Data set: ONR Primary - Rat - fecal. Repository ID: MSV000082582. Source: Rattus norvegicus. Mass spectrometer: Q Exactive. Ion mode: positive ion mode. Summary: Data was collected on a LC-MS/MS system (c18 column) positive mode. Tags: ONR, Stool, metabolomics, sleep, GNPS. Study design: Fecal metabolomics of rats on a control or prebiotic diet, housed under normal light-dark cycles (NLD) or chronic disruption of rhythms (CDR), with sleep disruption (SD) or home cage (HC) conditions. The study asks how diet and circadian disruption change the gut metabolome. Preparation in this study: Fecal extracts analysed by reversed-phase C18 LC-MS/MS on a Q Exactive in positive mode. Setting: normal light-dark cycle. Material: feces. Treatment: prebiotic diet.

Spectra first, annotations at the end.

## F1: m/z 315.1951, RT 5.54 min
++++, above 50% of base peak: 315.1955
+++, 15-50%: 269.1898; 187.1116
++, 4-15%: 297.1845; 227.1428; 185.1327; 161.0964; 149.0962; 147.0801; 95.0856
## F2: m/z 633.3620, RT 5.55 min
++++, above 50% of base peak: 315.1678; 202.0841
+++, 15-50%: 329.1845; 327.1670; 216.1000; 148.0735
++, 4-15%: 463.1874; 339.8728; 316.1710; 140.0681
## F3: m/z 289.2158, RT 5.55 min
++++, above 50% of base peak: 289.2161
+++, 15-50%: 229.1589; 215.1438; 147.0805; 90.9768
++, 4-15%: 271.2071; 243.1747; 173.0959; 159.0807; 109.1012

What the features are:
F1 (315.1951): The ion is C20H27O3+. Likely class: Prenol lipids.
F2 (633.3620): No annotation.
F3 (289.2158): The ion is C19H29O2+. Estimated probability 0.99.
